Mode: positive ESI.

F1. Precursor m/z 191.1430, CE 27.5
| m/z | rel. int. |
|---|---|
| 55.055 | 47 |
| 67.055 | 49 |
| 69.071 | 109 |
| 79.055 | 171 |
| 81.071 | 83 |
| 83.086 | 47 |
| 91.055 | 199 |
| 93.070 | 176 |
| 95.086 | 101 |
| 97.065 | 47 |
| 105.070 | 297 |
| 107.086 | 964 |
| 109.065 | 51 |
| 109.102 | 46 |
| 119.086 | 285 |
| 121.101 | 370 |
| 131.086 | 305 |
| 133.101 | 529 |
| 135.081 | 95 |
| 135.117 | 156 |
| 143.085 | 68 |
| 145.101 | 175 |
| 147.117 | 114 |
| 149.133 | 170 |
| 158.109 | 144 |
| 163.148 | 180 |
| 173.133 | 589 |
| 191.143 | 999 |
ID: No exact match. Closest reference: Dihydrojasmonic Acid, CCCCCC1C(=O)CCC1CC(=O)O ([M+H-2H2O]+ 177.1274), shifted by +14.0157 (+CH2). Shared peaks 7, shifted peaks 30. That gives C13H19O+. Probably one more CH2 (methylated form or homolog); the site is not known. The scaffold is a hypothesis.
Fragment ions: 55.055: C4H7+ (C9H12O lost) | 67.055: C5H7+ (C8H12O lost) | 69.071: C5H9+ (C8H10O lost) | 79.055: C6H7+ (C7H12O lost) | 81.071: C6H9+ (C7H10O lost) | 83.086: C6H11+ (C7H8O lost) | 91.055: C7H7+ (C6H12O lost) | 93.070: C7H9+ (C6H10O lost) | 95.086: C7H11+ (C6H8O lost) | 97.065: C6H9O+ (C7H10 lost) | 105.070: C8H9+ (C5H10O lost) | 107.086: C8H11+ (C5H8O lost) | 109.065: C7H9O+ (C6H10 lost) | 109.102: C8H13+ (C5H6O lost) | 119.086: C9H11+ (C4H8O lost) | 121.101: C9H13+ (C4H6O lost) | 131.086: C10H11+ (C3H8O lost) | 133.101: C10H13+ (C3H6O lost) | 135.081: C9H11O+ (C4H8 lost) | 135.117: C10H15+ (C3H4O lost) | 143.085: C11H11+ (C2H8O lost) | 145.101: C11H13+ (C2H6O lost) | 147.117: C11H15+ (C2H4O lost) | 149.133: C11H17+ (C2H2O lost) | 158.109: C12H14+• | 163.148: C12H19+ (CO lost) | 173.133: C13H17+ (H2O lost) | 191.143: C13H19O+ precursor

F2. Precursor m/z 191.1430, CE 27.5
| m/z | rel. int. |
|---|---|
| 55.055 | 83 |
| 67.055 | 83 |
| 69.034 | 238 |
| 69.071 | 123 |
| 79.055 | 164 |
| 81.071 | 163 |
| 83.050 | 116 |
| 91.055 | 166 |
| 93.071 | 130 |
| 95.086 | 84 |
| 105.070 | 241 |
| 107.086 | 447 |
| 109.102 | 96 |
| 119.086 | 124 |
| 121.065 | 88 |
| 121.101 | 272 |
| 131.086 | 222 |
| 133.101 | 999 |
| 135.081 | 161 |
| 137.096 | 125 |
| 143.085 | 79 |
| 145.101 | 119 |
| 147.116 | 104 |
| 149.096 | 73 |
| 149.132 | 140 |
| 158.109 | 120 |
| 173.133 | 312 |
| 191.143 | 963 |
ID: The ion is C13H19O+. (p = 1.00).
Fragment ions: 55.055: C4H7+ (C9H12O lost) | 67.055: C5H7+ (C8H12O lost) | 69.034: C4H5O+ (C9H14 lost) | 69.071: C5H9+ (C8H10O lost) | 79.055: C6H7+ (C7H12O lost) | 81.071: C6H9+ (C7H10O lost) | 83.050: C5H7O+ (C8H12 lost) | 91.055: C7H7+ (C6H12O lost) | 93.071: C7H9+ (C6H10O lost) | 95.086: C7H11+ (C6H8O lost) | 105.070: C8H9+ (C5H10O lost) | 107.086: C8H11+ (C5H8O lost) | 109.102: C8H13+ (C5H6O lost) | 119.086: C9H11+ (C4H8O lost) | 121.065: C8H9O+ (C5H10 lost) | 121.101: C9H13+ (C4H6O lost) | 131.086: C10H11+ (C3H8O lost) | 133.101: C10H13+ (C3H6O lost) | 135.081: C9H11O+ (C4H8 lost) | 137.096: C9H13O+ (C4H6 lost) | 143.085: C11H11+ (C2H8O lost) | 145.101: C11H13+ (C2H6O lost) | 147.116: C11H15+ (C2H4O lost) | 149.096: C10H13O+ (C3H6 lost) | 149.132: C11H17+ (C2H2O lost) | 158.109: C12H14+• | 173.133: C13H17+ (H2O lost) | 191.143: C13H19O+ precursor

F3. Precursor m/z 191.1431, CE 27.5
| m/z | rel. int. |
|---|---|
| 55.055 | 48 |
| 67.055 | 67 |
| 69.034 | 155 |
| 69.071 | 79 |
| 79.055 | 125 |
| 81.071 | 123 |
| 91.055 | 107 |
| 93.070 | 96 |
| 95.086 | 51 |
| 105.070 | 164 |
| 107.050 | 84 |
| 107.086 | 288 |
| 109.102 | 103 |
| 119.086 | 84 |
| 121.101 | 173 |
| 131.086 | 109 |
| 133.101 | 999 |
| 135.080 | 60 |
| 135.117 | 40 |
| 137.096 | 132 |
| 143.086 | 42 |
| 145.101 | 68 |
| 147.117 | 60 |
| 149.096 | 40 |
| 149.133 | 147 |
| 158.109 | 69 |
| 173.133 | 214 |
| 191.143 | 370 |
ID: The ion is C13H19O+. (p = 1.00).
Fragment ions: 55.055: C4H7+ (C9H12O lost) | 67.055: C5H7+ (C8H12O lost) | 69.034: C4H5O+ (C9H14 lost) | 69.071: C5H9+ (C8H10O lost) | 79.055: C6H7+ (C7H12O lost) | 81.071: C6H9+ (C7H10O lost) | 91.055: C7H7+ (C6H12O lost) | 93.070: C7H9+ (C6H10O lost) | 95.086: C7H11+ (C6H8O lost) | 105.070: C8H9+ (C5H10O lost) | 107.050: C7H7O+ (C6H12 lost) | 107.086: C8H11+ (C5H8O lost) | 109.102: C8H13+ (C5H6O lost) | 119.086: C9H11+ (C4H8O lost) | 121.101: C9H13+ (C4H6O lost) | 131.086: C10H11+ (C3H8O lost) | 133.101: C10H13+ (C3H6O lost) | 135.080: C9H11O+ (C4H8 lost) | 135.117: C10H15+ (C3H4O lost) | 137.096: C9H13O+ (C4H6 lost) | 143.086: C11H11+ (C2H8O lost) | 145.101: C11H13+ (C2H6O lost) | 147.117: C11H15+ (C2H4O lost) | 149.096: C10H13O+ (C3H6 lost) | 149.133: C11H17+ (C2H2O lost) | 173.133: C13H17+ (H2O lost) | 191.143: C13H19O+ precursor

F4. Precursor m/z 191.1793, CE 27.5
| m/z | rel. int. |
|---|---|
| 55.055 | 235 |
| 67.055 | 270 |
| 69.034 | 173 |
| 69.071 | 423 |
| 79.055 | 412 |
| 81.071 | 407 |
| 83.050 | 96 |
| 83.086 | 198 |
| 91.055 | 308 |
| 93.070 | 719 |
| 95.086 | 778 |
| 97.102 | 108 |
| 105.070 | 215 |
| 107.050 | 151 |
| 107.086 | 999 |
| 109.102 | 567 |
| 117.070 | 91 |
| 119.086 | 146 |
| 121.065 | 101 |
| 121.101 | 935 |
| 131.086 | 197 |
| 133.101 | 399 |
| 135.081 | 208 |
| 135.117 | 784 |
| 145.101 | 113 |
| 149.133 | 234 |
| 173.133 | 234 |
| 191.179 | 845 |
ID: The ion is C14H23+. (p = 1.00).
Fragment ions: 55.055: C4H7+ (C10H16 lost) | 67.055: C5H7+ (C9H16 lost) | 69.071: C5H9+ (C9H14 lost) | 79.055: C6H7+ (C8H16 lost) | 81.071: C6H9+ (C8H14 lost) | 83.086: C6H11+ (C8H12 lost) | 91.055: C7H7+ (C7H16 lost) | 93.070: C7H9+ (C7H14 lost) | 95.086: C7H11+ (C7H12 lost) | 97.102: C7H13+ (C7H10 lost) | 105.070: C8H9+ (C6H14 lost) | 107.086: C8H11+ (C6H12 lost) | 109.102: C8H13+ (C6H10 lost) | 119.086: C9H11+ (C5H12 lost) | 121.101: C9H13+ (C5H10 lost) | 133.101: C10H13+ (C4H10 lost) | 135.117: C10H15+ (C4H8 lost) | 149.133: C11H17+ (C3H6 lost) | 191.179: C14H23+ precursor

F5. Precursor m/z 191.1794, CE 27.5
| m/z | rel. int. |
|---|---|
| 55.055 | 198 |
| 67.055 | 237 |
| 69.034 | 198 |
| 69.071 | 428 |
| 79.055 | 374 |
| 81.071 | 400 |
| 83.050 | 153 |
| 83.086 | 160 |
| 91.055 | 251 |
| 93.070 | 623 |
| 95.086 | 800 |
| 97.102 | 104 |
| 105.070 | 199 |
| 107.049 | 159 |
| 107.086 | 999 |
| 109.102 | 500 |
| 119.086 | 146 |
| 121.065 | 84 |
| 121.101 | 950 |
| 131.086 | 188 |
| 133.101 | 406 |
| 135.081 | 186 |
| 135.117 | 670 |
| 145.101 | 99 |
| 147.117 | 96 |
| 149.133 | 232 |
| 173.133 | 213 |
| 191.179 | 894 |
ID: The ion is C14H23+. (p = 1.00).
Fragment ions: 55.055: C4H7+ (C10H16 lost) | 67.055: C5H7+ (C9H16 lost) | 69.071: C5H9+ (C9H14 lost) | 79.055: C6H7+ (C8H16 lost) | 81.071: C6H9+ (C8H14 lost) | 83.086: C6H11+ (C8H12 lost) | 91.055: C7H7+ (C7H16 lost) | 93.070: C7H9+ (C7H14 lost) | 95.086: C7H11+ (C7H12 lost) | 97.102: C7H13+ (C7H10 lost) | 105.070: C8H9+ (C6H14 lost) | 107.086: C8H11+ (C6H12 lost) | 109.102: C8H13+ (C6H10 lost) | 119.086: C9H11+ (C5H12 lost) | 121.101: C9H13+ (C5H10 lost) | 133.101: C10H13+ (C4H10 lost) | 135.117: C10H15+ (C4H8 lost) | 147.117: C11H15+ (C3H8 lost) | 149.133: C11H17+ (C3H6 lost) | 191.179: C14H23+ precursor

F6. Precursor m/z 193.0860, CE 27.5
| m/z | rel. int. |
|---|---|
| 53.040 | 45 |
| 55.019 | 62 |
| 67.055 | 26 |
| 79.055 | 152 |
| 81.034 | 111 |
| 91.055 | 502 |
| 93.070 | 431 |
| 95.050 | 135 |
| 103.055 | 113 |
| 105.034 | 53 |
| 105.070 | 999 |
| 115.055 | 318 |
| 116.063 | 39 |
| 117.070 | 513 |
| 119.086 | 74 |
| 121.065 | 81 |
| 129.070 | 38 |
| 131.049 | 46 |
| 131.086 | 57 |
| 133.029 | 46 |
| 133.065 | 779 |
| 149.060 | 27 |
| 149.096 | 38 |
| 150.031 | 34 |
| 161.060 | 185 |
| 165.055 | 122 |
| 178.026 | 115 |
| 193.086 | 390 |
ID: The ion is C11H13O3+. (p = 1.00).
Fragment ions: 53.040: C4H5+ (C7H8O3 lost) | 55.019: C3H3O+ (C8H10O2 lost) | 79.055: C6H7+ (C5H6O3 lost) | 81.034: C5H5O+ (C6H8O2 lost) | 91.055: C7H7+ (C4H6O3 lost) | 93.070: C7H9+ (C4H4O3 lost) | 95.050: C6H7O+ (C5H6O2 lost) | 103.055: C8H7+ (C3H6O3 lost) | 105.034: C7H5O+ (C4H8O2 lost) | 105.070: C8H9+ (C3H4O3 lost) | 115.055: C9H7+ (C2H6O3 lost) | 117.070: C9H9+ (C2H4O3 lost) | 119.086: C9H11+ (C2H2O3 lost) | 121.065: C8H9O+ (C3H4O2 lost) | 131.049: C9H7O+ (C2H6O2 lost) | 131.086: C10H11+ (CH2O3 lost) | 133.029: C8H5O2+ (C3H8O lost) | 133.065: C9H9O+ (C2H4O2 lost) | 161.060: C10H9O2+ (CH4O lost) | 165.055: C9H9O3+ (C2H4 lost) | 193.086: C11H13O3+ precursor

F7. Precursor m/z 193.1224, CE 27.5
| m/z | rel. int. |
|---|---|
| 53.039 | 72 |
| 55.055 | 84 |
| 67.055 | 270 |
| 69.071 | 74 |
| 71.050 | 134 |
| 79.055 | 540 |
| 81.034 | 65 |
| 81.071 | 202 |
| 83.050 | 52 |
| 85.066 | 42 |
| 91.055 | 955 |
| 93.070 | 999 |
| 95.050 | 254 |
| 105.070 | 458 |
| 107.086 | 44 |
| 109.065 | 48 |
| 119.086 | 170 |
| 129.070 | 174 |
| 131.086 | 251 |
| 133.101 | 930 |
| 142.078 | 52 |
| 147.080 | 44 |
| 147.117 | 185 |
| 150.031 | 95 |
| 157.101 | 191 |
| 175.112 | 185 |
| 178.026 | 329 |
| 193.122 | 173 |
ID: The ion is C12H17O2+. (p = 1.00).
Fragment ions: 53.039: C4H5+ (C8H12O2 lost) | 55.055: C4H7+ (C8H10O2 lost) | 67.055: C5H7+ (C7H10O2 lost) | 69.071: C5H9+ (C7H8O2 lost) | 71.050: C4H7O+ (C8H10O lost) | 79.055: C6H7+ (C6H10O2 lost) | 81.034: C5H5O+ (C7H12O lost) | 81.071: C6H9+ (C6H8O2 lost) | 83.050: C5H7O+ (C7H10O lost) | 85.066: C5H9O+ (C7H8O lost) | 91.055: C7H7+ (C5H10O2 lost) | 93.070: C7H9+ (C5H8O2 lost) | 95.050: C6H7O+ (C6H10O lost) | 105.070: C8H9+ (C4H8O2 lost) | 107.086: C8H11+ (C4H6O2 lost) | 109.065: C7H9O+ (C5H8O lost) | 119.086: C9H11+ (C3H6O2 lost) | 129.070: C10H9+ (C2H8O2 lost) | 131.086: C10H11+ (C2H6O2 lost) | 133.101: C10H13+ (C2H4O2 lost) | 147.080: C10H11O+ (C2H6O lost) | 147.117: C11H15+ (CH2O2 lost) | 157.101: C12H13+ (2 H2O lost) | 175.112: C12H15O+ (H2O lost) | 193.122: C12H17O2+ precursor

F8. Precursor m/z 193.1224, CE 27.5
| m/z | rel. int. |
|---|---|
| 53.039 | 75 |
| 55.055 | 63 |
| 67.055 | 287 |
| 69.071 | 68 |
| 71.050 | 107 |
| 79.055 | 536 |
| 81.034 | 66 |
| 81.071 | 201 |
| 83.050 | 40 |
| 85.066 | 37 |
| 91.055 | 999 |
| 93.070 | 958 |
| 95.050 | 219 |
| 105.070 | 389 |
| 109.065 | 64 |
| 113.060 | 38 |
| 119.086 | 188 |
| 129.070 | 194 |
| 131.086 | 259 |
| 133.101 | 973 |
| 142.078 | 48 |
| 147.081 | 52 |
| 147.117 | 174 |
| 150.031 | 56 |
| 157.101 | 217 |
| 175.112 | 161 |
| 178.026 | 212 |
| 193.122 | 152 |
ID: The ion is C12H17O2+. (p = 1.00).
Fragment ions: 53.039: C4H5+ (C8H12O2 lost) | 55.055: C4H7+ (C8H10O2 lost) | 67.055: C5H7+ (C7H10O2 lost) | 69.071: C5H9+ (C7H8O2 lost) | 71.050: C4H7O+ (C8H10O lost) | 79.055: C6H7+ (C6H10O2 lost) | 81.034: C5H5O+ (C7H12O lost) | 81.071: C6H9+ (C6H8O2 lost) | 83.050: C5H7O+ (C7H10O lost) | 91.055: C7H7+ (C5H10O2 lost) | 93.070: C7H9+ (C5H8O2 lost) | 95.050: C6H7O+ (C6H10O lost) | 105.070: C8H9+ (C4H8O2 lost) | 109.065: C7H9O+ (C5H8O lost) | 119.086: C9H11+ (C3H6O2 lost) | 129.070: C10H9+ (C2H8O2 lost) | 131.086: C10H11+ (C2H6O2 lost) | 133.101: C10H13+ (C2H4O2 lost) | 147.081: C10H11O+ (C2H6O lost) | 147.117: C11H15+ (CH2O2 lost) | 157.101: C12H13+ (2 H2O lost) | 175.112: C12H15O+ (H2O lost) | 193.122: C12H17O2+ precursor

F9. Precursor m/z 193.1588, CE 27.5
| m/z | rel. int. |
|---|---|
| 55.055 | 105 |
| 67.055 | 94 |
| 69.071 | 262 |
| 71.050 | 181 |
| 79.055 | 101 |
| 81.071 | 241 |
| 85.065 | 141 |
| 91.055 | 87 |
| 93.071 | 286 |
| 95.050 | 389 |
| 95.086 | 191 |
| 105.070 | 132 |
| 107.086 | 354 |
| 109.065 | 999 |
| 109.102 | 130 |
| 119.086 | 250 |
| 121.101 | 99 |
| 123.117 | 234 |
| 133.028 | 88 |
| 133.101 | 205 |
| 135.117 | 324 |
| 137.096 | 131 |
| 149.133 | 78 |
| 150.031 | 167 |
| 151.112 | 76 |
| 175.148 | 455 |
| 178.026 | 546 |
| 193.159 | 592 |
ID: The ion is C13H21O+. (p = 1.00).
Fragment ions: 55.055: C4H7+ (C9H14O lost) | 67.055: C5H7+ (C8H14O lost) | 69.071: C5H9+ (C8H12O lost) | 71.050: C4H7O+ (C9H14 lost) | 79.055: C6H7+ (C7H14O lost) | 81.071: C6H9+ (C7H12O lost) | 85.065: C5H9O+ (C8H12 lost) | 91.055: C7H7+ (C6H14O lost) | 93.071: C7H9+ (C6H12O lost) | 95.050: C6H7O+ (C7H14 lost) | 95.086: C7H11+ (C6H10O lost) | 105.070: C8H9+ (C5H12O lost) | 107.086: C8H11+ (C5H10O lost) | 109.065: C7H9O+ (C6H12 lost) | 109.102: C8H13+ (C5H8O lost) | 119.086: C9H11+ (C4H10O lost) | 121.101: C9H13+ (C4H8O lost) | 123.117: C9H15+ (C4H6O lost) | 133.101: C10H13+ (C3H8O lost) | 135.117: C10H15+ (C3H6O lost) | 137.096: C9H13O+ (C4H8 lost) | 149.133: C11H17+ (C2H4O lost) | 151.112: C10H15O+ (C3H6 lost) | 175.148: C13H19+ (H2O lost) | 193.159: C13H21O+ precursor
Chance of each structure for C13H20O [M+H]+: Ionone, CC(=O)C=CC1C(C)=CCCC1(C)C 0.39 | pseudoionone, CC(=O)C=CC=C(C)CCC=C(C)C 0.10 | 7-methyl-4-propan-2-yl-1,3,3a,4,5,7a-hexahydroinden-2-one, CC1=CCC(C(C)C)C2CC(=O)CC12 0.04 | not listed 0.47

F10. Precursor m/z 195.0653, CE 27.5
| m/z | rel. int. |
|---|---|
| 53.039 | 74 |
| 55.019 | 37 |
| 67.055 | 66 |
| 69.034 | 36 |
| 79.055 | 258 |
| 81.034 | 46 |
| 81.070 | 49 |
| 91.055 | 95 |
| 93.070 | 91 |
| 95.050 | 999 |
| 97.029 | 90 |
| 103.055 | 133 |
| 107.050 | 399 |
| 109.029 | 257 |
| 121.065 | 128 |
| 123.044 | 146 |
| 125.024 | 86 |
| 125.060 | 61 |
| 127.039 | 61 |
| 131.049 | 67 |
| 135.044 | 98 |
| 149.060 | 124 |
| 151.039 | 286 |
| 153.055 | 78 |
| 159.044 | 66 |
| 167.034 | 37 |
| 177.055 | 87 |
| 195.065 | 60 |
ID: The ion is C10H11O4+. (p = 1.00).
Fragment ions: 53.039: C4H5+ (C6H6O4 lost) | 67.055: C5H7+ (C5H4O4 lost) | 79.055: C6H7+ (C4H4O4 lost) | 81.034: C5H5O+ (C5H6O3 lost) | 81.070: C6H9+ (C4H2O4 lost) | 91.055: C7H7+ (C3H4O4 lost) | 93.070: C7H9+ (C3H2O4 lost) | 95.050: C6H7O+ (C4H4O3 lost) | 97.029: C5H5O2+ (C5H6O2 lost) | 103.055: C8H7+ (C2H4O4 lost) | 107.050: C7H7O+ (C3H4O3 lost) | 109.029: C6H5O2+ (C4H6O2 lost) | 121.065: C8H9O+ (C2H2O3 lost) | 123.044: C7H7O2+ (C3H4O2 lost) | 125.024: C6H5O3+ (C4H6O lost) | 125.060: C7H9O2+ (C3H2O2 lost) | 127.039: C6H7O3+ (C4H4O lost) | 131.049: C9H7O+ (CH2O2 + H2O lost) | 135.044: C8H7O2+ (C2H4O2 lost) | 149.060: C9H9O2+ (CH2O2 lost) | 151.039: C8H7O3+ (C2H4O lost) | 153.055: C8H9O3+ (C2H2O lost) | 159.044: C10H7O2+ (2 H2O lost) | 177.055: C10H9O3+ (H2O lost) | 195.065: C10H11O4+ precursor

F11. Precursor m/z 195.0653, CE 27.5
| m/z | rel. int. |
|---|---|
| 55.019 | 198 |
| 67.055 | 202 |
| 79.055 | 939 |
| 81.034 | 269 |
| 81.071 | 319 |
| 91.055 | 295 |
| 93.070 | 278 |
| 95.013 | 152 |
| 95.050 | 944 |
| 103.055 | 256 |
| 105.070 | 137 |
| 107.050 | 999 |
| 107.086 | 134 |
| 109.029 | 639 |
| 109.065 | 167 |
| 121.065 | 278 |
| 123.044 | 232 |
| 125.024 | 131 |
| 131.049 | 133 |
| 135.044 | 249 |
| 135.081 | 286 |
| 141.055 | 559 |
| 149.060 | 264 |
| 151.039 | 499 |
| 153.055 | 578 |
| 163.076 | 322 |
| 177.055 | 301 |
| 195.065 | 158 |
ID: The ion is C10H11O4+. (p = 1.00).
Fragment ions: 55.019: C3H3O+ (C7H8O3 lost) | 67.055: C5H7+ (C5H4O4 lost) | 79.055: C6H7+ (C4H4O4 lost) | 81.034: C5H5O+ (C5H6O3 lost) | 81.071: C6H9+ (C4H2O4 lost) | 91.055: C7H7+ (C3H4O4 lost) | 93.070: C7H9+ (C3H2O4 lost) | 95.013: C5H3O2+ (C5H8O2 lost) | 95.050: C6H7O+ (C4H4O3 lost) | 103.055: C8H7+ (C2H4O4 lost) | 105.070: C8H9+ (C2H2O4 lost) | 107.050: C7H7O+ (C3H4O3 lost) | 107.086: C8H11+ (C2O4 lost) | 109.029: C6H5O2+ (C4H6O2 lost) | 109.065: C7H9O+ (C3H2O3 lost) | 121.065: C8H9O+ (C2H2O3 lost) | 123.044: C7H7O2+ (C3H4O2 lost) | 125.024: C6H5O3+ (C4H6O lost) | 131.049: C9H7O+ (CH2O2 + H2O lost) | 135.044: C8H7O2+ (C2H4O2 lost) | 141.055: C7H9O3+ (C3H2O lost) | 149.060: C9H9O2+ (CH2O2 lost) | 151.039: C8H7O3+ (C2H4O lost) | 153.055: C8H9O3+ (C2H2O lost) | 177.055: C10H9O3+ (H2O lost) | 195.065: C10H11O4+ precursor

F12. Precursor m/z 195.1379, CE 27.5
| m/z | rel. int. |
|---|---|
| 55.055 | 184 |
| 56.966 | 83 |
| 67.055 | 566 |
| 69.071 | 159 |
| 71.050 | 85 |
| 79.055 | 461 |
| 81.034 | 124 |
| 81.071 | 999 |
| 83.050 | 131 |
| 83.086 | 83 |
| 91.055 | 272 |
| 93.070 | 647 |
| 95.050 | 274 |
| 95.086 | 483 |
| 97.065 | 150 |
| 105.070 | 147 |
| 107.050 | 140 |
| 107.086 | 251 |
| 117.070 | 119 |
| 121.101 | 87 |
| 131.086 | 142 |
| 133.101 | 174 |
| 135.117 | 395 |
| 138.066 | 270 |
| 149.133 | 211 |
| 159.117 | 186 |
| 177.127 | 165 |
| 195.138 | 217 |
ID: The ion is C12H19O2+. (p = 1.00).
Fragment ions: 55.055: C4H7+ (C8H12O2 lost) | 67.055: C5H7+ (C7H12O2 lost) | 69.071: C5H9+ (C7H10O2 lost) | 71.050: C4H7O+ (C8H12O lost) | 79.055: C6H7+ (C6H12O2 lost) | 81.034: C5H5O+ (C7H14O lost) | 81.071: C6H9+ (C6H10O2 lost) | 83.050: C5H7O+ (C7H12O lost) | 83.086: C6H11+ (C6H8O2 lost) | 91.055: C7H7+ (C5H12O2 lost) | 93.070: C7H9+ (C5H10O2 lost) | 95.050: C6H7O+ (C6H12O lost) | 95.086: C7H11+ (C5H8O2 lost) | 97.065: C6H9O+ (C6H10O lost) | 105.070: C8H9+ (C4H10O2 lost) | 107.050: C7H7O+ (C5H12O lost) | 107.086: C8H11+ (C4H8O2 lost) | 117.070: C9H9+ (C3H10O2 lost) | 121.101: C9H13+ (C3H6O2 lost) | 131.086: C10H11+ (C2H8O2 lost) | 133.101: C10H13+ (C2H6O2 lost) | 135.117: C10H15+ (C2H4O2 lost) | 149.133: C11H17+ (CH2O2 lost) | 159.117: C12H15+ (2 H2O lost) | 177.127: C12H17O+ (H2O lost) | 195.138: C12H19O2+ precursor

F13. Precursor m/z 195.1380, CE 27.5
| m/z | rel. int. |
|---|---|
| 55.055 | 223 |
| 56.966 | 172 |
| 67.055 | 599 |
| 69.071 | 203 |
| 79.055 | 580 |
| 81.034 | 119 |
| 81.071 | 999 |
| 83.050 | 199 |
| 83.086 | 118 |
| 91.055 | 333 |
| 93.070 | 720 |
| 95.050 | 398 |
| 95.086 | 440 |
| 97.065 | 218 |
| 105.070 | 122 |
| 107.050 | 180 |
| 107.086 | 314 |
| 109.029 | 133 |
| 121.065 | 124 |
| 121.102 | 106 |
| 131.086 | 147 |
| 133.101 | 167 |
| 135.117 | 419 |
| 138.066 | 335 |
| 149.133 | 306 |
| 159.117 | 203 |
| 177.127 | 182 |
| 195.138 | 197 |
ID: The ion is C12H19O2+. (p = 1.00).
Fragment ions: 55.055: C4H7+ (C8H12O2 lost) | 67.055: C5H7+ (C7H12O2 lost) | 69.071: C5H9+ (C7H10O2 lost) | 79.055: C6H7+ (C6H12O2 lost) | 81.034: C5H5O+ (C7H14O lost) | 81.071: C6H9+ (C6H10O2 lost) | 83.050: C5H7O+ (C7H12O lost) | 83.086: C6H11+ (C6H8O2 lost) | 91.055: C7H7+ (C5H12O2 lost) | 93.070: C7H9+ (C5H10O2 lost) | 95.050: C6H7O+ (C6H12O lost) | 95.086: C7H11+ (C5H8O2 lost) | 97.065: C6H9O+ (C6H10O lost) | 105.070: C8H9+ (C4H10O2 lost) | 107.050: C7H7O+ (C5H12O lost) | 107.086: C8H11+ (C4H8O2 lost) | 109.029: C6H5O2+ (C6H14 lost) | 121.065: C8H9O+ (C4H10O lost) | 121.102: C9H13+ (C3H6O2 lost) | 131.086: C10H11+ (C2H8O2 lost) | 133.101: C10H13+ (C2H6O2 lost) | 135.117: C10H15+ (C2H4O2 lost) | 149.133: C11H17+ (CH2O2 lost) | 159.117: C12H15+ (2 H2O lost) | 177.127: C12H17O+ (H2O lost) | 195.138: C12H19O2+ precursor

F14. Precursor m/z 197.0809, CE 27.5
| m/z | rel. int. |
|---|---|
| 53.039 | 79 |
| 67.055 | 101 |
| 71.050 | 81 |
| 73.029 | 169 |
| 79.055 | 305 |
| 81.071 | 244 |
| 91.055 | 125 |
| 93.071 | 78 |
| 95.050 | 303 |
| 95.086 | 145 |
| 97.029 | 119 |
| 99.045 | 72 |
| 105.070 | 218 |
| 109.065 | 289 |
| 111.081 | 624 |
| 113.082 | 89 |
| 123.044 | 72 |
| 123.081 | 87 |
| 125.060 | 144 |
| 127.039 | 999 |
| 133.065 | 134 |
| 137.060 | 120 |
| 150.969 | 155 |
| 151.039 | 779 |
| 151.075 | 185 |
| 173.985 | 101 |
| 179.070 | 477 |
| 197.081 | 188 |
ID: Ion C10H13O4+, likely [M+H]+ of C10H12O4; structure open. (p = 0.79).
Fragment ions: 53.039: C4H5+ (C6H8O4 lost) | 67.055: C5H7+ (C5H6O4 lost) | 71.050: C4H7O+ (C6H6O3 lost) | 73.029: C3H5O2+ (C7H8O2 lost) | 79.055: C6H7+ (C4H6O4 lost) | 81.071: C6H9+ (C4H4O4 lost) | 91.055: C7H7+ (C3H6O4 lost) | 93.071: C7H9+ (C3H4O4 lost) | 95.050: C6H7O+ (C4H6O3 lost) | 95.086: C7H11+ (C3H2O4 lost) | 97.029: C5H5O2+ (C5H8O2 lost) | 99.045: C5H7O2+ (C5H6O2 lost) | 105.070: C8H9+ (C2H4O4 lost) | 109.065: C7H9O+ (C3H4O3 lost) | 111.081: C7H11O+ (C3H2O3 lost) | 123.044: C7H7O2+ (C3H6O2 lost) | 123.081: C8H11O+ (C2H2O3 lost) | 125.060: C7H9O2+ (C3H4O2 lost) | 127.039: C6H7O3+ (C4H6O lost) | 133.065: C9H9O+ (CH2O2 + H2O lost) | 137.060: C8H9O2+ (C2H4O2 lost) | 151.039: C8H7O3+ (C2H6O lost) | 151.075: C9H11O2+ (CH2O2 lost) | 179.070: C10H11O3+ (H2O lost) | 197.081: C10H13O4+ precursor
Chance of each structure for C10H12O4 [M+H]+: Sweroside aglycone, C=CC1C(O)OC=C2C(=O)OCCC21 0.15 | not listed 0.85

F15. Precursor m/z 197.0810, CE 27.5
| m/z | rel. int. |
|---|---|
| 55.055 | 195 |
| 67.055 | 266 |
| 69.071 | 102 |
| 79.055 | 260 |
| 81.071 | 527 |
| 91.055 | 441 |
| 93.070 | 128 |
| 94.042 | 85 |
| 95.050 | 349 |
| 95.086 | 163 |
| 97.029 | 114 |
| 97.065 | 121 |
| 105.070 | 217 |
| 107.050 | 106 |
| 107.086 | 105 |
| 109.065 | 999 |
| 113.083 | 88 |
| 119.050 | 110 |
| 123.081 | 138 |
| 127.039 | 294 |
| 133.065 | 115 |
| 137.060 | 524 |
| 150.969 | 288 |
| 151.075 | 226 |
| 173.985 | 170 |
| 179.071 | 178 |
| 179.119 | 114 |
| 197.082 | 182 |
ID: The ion is C10H13O4+. (p = 1.00).
Fragment ions: 55.055: C4H7+ (C6H6O4 lost) | 67.055: C5H7+ (C5H6O4 lost) | 69.071: C5H9+ (C5H4O4 lost) | 79.055: C6H7+ (C4H6O4 lost) | 81.071: C6H9+ (C4H4O4 lost) | 91.055: C7H7+ (C3H6O4 lost) | 93.070: C7H9+ (C3H4O4 lost) | 95.050: C6H7O+ (C4H6O3 lost) | 95.086: C7H11+ (C3H2O4 lost) | 97.029: C5H5O2+ (C5H8O2 lost) | 97.065: C6H9O+ (C4H4O3 lost) | 105.070: C8H9+ (C2H4O4 lost) | 107.050: C7H7O+ (C3H6O3 lost) | 107.086: C8H11+ (C2H2O4 lost) | 109.065: C7H9O+ (C3H4O3 lost) | 119.050: C8H7O+ (C2H6O3 lost) | 123.081: C8H11O+ (C2H2O3 lost) | 127.039: C6H7O3+ (C4H6O lost) | 133.065: C9H9O+ (CH2O2 + H2O lost) | 137.060: C8H9O2+ (C2H4O2 lost) | 151.075: C9H11O2+ (CH2O2 lost) | 179.071: C10H11O3+ (H2O lost) | 197.082: C10H13O4+ precursor

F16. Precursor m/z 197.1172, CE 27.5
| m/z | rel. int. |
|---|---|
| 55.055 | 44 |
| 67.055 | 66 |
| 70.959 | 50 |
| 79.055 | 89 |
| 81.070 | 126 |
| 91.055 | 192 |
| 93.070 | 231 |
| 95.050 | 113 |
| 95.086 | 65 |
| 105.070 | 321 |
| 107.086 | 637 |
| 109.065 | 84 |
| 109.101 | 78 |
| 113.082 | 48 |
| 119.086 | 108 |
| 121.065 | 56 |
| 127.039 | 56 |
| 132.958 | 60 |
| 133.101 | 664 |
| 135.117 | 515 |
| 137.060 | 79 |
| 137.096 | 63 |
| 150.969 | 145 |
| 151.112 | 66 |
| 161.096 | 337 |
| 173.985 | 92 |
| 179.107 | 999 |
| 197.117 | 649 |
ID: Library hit: Loliolide; C11H16O3; [M+H]+; CC1(C)CC(O)CC2(C)OC(=O)C=C12. Compound class: Organoheterocyclic compounds / Benzofurans.
Fragment ions: 79.055: C6H7+ (C5H10O3 lost) | 81.070: C6H9+ (C5H8O3 lost) | 91.055: C7H7+ (C4H10O3 lost) | 93.070: C7H9+ (C4H8O3 lost) | 95.050: C6H7O+ (C5H10O2 lost) | 95.086: C7H11+ (C4H6O3 lost) | 105.070: C8H9+ (C3H8O3 lost) | 107.086: C8H11+ (C3H6O3 lost) | 109.065: C7H9O+ (C4H8O2 lost) | 109.101: C8H13+ (C3H4O3 lost) | 119.086: C9H11+ (C2H6O3 lost) | 121.065: C8H9O+ (C3H8O2 lost) | 133.101: C10H13+ (CH2O2 + H2O lost) | 135.117: C10H15+ (CH2O3 lost) | 137.060: C8H9O2+ (C3H8O lost) | 137.096: C9H13O+ (C2H4O2 lost) | 151.112: C10H15O+ (CH2O2 lost) | 161.096: C11H13O+ (2 H2O lost) | 179.107: C11H15O2+ (H2O lost) | 197.117: C11H17O3+ precursor

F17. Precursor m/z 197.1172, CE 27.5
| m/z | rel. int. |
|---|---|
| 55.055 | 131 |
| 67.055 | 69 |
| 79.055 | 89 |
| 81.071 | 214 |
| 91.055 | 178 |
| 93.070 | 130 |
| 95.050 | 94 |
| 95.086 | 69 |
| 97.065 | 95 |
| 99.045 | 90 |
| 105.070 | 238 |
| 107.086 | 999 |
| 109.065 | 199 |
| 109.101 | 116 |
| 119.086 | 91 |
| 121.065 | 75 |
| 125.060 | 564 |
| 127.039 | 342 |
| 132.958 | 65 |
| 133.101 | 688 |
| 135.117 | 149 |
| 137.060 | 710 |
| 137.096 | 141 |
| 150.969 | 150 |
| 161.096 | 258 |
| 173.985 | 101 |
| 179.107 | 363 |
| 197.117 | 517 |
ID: The ion is C11H17O3+. (p = 1.00).
Fragment ions: 55.055: C4H7+ (C7H10O3 lost) | 67.055: C5H7+ (C6H10O3 lost) | 79.055: C6H7+ (C5H10O3 lost) | 81.071: C6H9+ (C5H8O3 lost) | 91.055: C7H7+ (C4H10O3 lost) | 93.070: C7H9+ (C4H8O3 lost) | 95.050: C6H7O+ (C5H10O2 lost) | 95.086: C7H11+ (C4H6O3 lost) | 97.065: C6H9O+ (C5H8O2 lost) | 99.045: C5H7O2+ (C6H10O lost) | 105.070: C8H9+ (C3H8O3 lost) | 107.086: C8H11+ (C3H6O3 lost) | 109.065: C7H9O+ (C4H8O2 lost) | 109.101: C8H13+ (C3H4O3 lost) | 119.086: C9H11+ (C2H6O3 lost) | 121.065: C8H9O+ (C3H8O2 lost) | 125.060: C7H9O2+ (C4H8O lost) | 127.039: C6H7O3+ (C5H10 lost) | 133.101: C10H13+ (CH2O2 + H2O lost) | 135.117: C10H15+ (CH2O3 lost) | 137.060: C8H9O2+ (C3H8O lost) | 137.096: C9H13O+ (C2H4O2 lost) | 161.096: C11H13O+ (2 H2O lost) | 179.107: C11H15O2+ (H2O lost) | 197.117: C11H17O3+ precursor

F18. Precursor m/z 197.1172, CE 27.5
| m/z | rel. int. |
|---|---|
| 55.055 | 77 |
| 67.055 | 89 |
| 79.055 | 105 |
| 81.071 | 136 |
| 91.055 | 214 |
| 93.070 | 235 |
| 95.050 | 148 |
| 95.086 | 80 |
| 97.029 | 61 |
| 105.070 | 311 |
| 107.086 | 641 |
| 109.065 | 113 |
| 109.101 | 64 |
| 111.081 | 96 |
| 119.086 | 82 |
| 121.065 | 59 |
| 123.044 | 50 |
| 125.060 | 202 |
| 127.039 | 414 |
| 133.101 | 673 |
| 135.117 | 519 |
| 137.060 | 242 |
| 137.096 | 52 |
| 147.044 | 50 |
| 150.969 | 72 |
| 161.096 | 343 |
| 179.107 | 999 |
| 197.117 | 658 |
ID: Level 3: C11H16O3 | [M+H]+ | Loliolide or isomer | CC1(C)CC(O)CC2(C)OC(=O)C=C12. Compound class: Organoheterocyclic compounds / Benzofurans.
Fragment ions: 79.055: C6H7+ (C5H10O3 lost) | 81.071: C6H9+ (C5H8O3 lost) | 91.055: C7H7+ (C4H10O3 lost) | 93.070: C7H9+ (C4H8O3 lost) | 95.050: C6H7O+ (C5H10O2 lost) | 95.086: C7H11+ (C4H6O3 lost) | 105.070: C8H9+ (C3H8O3 lost) | 107.086: C8H11+ (C3H6O3 lost) | 109.065: C7H9O+ (C4H8O2 lost) | 109.101: C8H13+ (C3H4O3 lost) | 119.086: C9H11+ (C2H6O3 lost) | 121.065: C8H9O+ (C3H8O2 lost) | 123.044: C7H7O2+ (C4H10O lost) | 133.101: C10H13+ (CH2O2 + H2O lost) | 135.117: C10H15+ (CH2O3 lost) | 137.060: C8H9O2+ (C3H8O lost) | 137.096: C9H13O+ (C2H4O2 lost) | 161.096: C11H13O+ (2 H2O lost) | 179.107: C11H15O2+ (H2O lost) | 197.117: C11H17O3+ precursor

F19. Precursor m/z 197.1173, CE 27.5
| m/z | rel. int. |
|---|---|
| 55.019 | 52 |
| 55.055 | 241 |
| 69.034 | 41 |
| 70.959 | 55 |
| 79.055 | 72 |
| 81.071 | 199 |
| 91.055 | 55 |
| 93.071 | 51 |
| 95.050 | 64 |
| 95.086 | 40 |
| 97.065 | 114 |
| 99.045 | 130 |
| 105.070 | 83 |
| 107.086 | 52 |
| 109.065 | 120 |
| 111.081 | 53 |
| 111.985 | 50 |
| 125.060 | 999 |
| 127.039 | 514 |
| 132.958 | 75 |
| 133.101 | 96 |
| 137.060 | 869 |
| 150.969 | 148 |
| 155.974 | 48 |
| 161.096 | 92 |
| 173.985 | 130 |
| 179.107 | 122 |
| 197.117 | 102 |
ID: The ion is C11H17O3+. (p = 1.00).
Fragment ions: 55.019: C3H3O+ (C8H14O2 lost) | 55.055: C4H7+ (C7H10O3 lost) | 69.034: C4H5O+ (C7H12O2 lost) | 79.055: C6H7+ (C5H10O3 lost) | 81.071: C6H9+ (C5H8O3 lost) | 91.055: C7H7+ (C4H10O3 lost) | 93.071: C7H9+ (C4H8O3 lost) | 95.050: C6H7O+ (C5H10O2 lost) | 95.086: C7H11+ (C4H6O3 lost) | 97.065: C6H9O+ (C5H8O2 lost) | 99.045: C5H7O2+ (C6H10O lost) | 105.070: C8H9+ (C3H8O3 lost) | 107.086: C8H11+ (C3H6O3 lost) | 109.065: C7H9O+ (C4H8O2 lost) | 111.081: C7H11O+ (C4H6O2 lost) | 125.060: C7H9O2+ (C4H8O lost) | 127.039: C6H7O3+ (C5H10 lost) | 133.101: C10H13+ (CH2O2 + H2O lost) | 137.060: C8H9O2+ (C3H8O lost) | 161.096: C11H13O+ (2 H2O lost) | 179.107: C11H15O2+ (H2O lost) | 197.117: C11H17O3+ precursor

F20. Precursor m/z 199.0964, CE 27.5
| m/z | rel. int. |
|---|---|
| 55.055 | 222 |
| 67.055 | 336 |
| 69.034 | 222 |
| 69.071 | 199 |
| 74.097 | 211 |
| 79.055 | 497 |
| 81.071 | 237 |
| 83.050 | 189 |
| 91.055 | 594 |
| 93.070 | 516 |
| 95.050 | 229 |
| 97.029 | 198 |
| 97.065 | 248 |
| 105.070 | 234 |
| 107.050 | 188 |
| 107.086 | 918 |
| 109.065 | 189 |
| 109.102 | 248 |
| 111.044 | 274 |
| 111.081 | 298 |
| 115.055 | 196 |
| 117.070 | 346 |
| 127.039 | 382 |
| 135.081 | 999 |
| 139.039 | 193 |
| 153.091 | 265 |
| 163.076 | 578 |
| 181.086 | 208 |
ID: Ion C10H15O4+, likely [M+H]+ of C10H14O4; structure open. (p = 0.87).
Fragment ions: 55.055: C4H7+ (C6H8O4 lost) | 67.055: C5H7+ (C5H8O4 lost) | 69.034: C4H5O+ (C6H10O3 lost) | 69.071: C5H9+ (C5H6O4 lost) | 79.055: C6H7+ (C4H8O4 lost) | 81.071: C6H9+ (C4H6O4 lost) | 83.050: C5H7O+ (C5H8O3 lost) | 91.055: C7H7+ (C3H8O4 lost) | 93.070: C7H9+ (C3H6O4 lost) | 95.050: C6H7O+ (C4H8O3 lost) | 97.029: C5H5O2+ (C5H10O2 lost) | 97.065: C6H9O+ (C4H6O3 lost) | 105.070: C8H9+ (C2H6O4 lost) | 107.050: C7H7O+ (C3H8O3 lost) | 107.086: C8H11+ (C2H4O4 lost) | 109.065: C7H9O+ (C3H6O3 lost) | 109.102: C8H13+ (C2H2O4 lost) | 111.044: C6H7O2+ (C4H8O2 lost) | 111.081: C7H11O+ (C3H4O3 lost) | 115.055: C9H7+ (CH8O4 lost) | 117.070: C9H9+ (CH6O4 lost) | 127.039: C6H7O3+ (C4H8O lost) | 135.081: C9H11O+ (CH2O2 + H2O lost) | 139.039: C7H7O3+ (C3H8O lost) | 153.091: C9H13O2+ (CH2O2 lost) | 163.076: C10H11O2+ (2 H2O lost) | 181.086: C10H13O3+ (H2O lost)

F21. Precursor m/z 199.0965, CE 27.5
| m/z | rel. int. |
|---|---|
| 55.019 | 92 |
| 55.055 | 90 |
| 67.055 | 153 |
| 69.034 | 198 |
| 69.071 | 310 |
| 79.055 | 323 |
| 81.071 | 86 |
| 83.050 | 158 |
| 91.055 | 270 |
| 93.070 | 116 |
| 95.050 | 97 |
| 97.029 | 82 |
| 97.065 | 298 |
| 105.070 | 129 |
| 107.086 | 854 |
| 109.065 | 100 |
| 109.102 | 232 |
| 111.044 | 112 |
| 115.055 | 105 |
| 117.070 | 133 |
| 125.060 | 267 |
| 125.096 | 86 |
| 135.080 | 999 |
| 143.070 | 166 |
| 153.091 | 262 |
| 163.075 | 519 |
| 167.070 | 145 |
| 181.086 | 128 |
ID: Ion C10H15O4+, likely [M+H]+ of C10H14O4; structure open. (p = 0.88).
Fragment ions: 55.019: C3H3O+ (C7H12O3 lost) | 55.055: C4H7+ (C6H8O4 lost) | 67.055: C5H7+ (C5H8O4 lost) | 69.034: C4H5O+ (C6H10O3 lost) | 69.071: C5H9+ (C5H6O4 lost) | 79.055: C6H7+ (C4H8O4 lost) | 81.071: C6H9+ (C4H6O4 lost) | 83.050: C5H7O+ (C5H8O3 lost) | 91.055: C7H7+ (C3H8O4 lost) | 93.070: C7H9+ (C3H6O4 lost) | 95.050: C6H7O+ (C4H8O3 lost) | 97.029: C5H5O2+ (C5H10O2 lost) | 97.065: C6H9O+ (C4H6O3 lost) | 105.070: C8H9+ (C2H6O4 lost) | 107.086: C8H11+ (C2H4O4 lost) | 109.065: C7H9O+ (C3H6O3 lost) | 109.102: C8H13+ (C2H2O4 lost) | 111.044: C6H7O2+ (C4H8O2 lost) | 115.055: C9H7+ (CH8O4 lost) | 117.070: C9H9+ (CH6O4 lost) | 125.060: C7H9O2+ (C3H6O2 lost) | 125.096: C8H13O+ (C2H2O3 lost) | 135.080: C9H11O+ (CH2O2 + H2O lost) | 143.070: C7H11O3+ (C3H4O lost) | 153.091: C9H13O2+ (CH2O2 lost) | 163.075: C10H11O2+ (2 H2O lost) | 167.070: C9H11O3+ (CH4O lost) | 181.086: C10H13O3+ (H2O lost)

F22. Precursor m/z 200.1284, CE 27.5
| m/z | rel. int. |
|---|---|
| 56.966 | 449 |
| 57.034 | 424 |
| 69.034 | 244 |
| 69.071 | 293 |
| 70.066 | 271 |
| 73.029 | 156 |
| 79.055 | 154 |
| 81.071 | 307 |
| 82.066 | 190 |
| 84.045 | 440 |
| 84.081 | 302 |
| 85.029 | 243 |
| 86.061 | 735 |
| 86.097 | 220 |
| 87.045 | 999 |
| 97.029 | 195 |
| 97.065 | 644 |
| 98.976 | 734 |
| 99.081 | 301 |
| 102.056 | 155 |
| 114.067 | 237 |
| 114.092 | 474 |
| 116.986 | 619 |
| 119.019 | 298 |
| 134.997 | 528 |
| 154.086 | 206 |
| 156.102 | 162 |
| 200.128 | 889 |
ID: The ion is C10H18NO3+. (p = 0.99).
Fragment ions: 57.034: C3H5O+ (C7H13NO2 lost) | 69.034: C4H5O+ (C6H13NO2 lost) | 69.071: C5H9+ (C5H9NO3 lost) | 70.066: C4H8N+ (C6H10O3 lost) | 73.029: C3H5O2+ (C7H13NO lost) | 79.055: C6H7+ (C4H11NO3 lost) | 81.071: C6H9+ (C4H9NO3 lost) | 82.066: C5H8N+ (C5H10O3 lost) | 84.045: C4H6NO+ (C6H12O2 lost) | 84.081: C5H10N+ (C5H8O3 lost) | 85.029: C4H5O2+ (C6H13NO lost) | 86.061: C4H8NO+ (C6H10O2 lost) | 86.097: C5H12N+ (C5H6O3 lost) | 87.045: C4H7O2+ (C6H11NO lost) | 97.029: C5H5O2+ (C5H13NO lost) | 97.065: C6H9O+ (C4H9NO2 lost) | 99.081: C6H11O+ (C4H7NO2 lost) | 102.056: C4H8NO2+ (C6H10O lost) | 114.092: C6H12NO+ (C4H6O2 lost) | 154.086: C8H12NO2+ (C2H6O lost) | 156.102: C8H14NO2+ (C2H4O lost) | 200.128: C10H18NO3+ precursor

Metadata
Study organism: Hydrangea macrophylla
Mass spectrometer: Q Exactive
Dataset: Reference metabolome of Hydrangea macrophylla, several tissues, redundant spectra removed
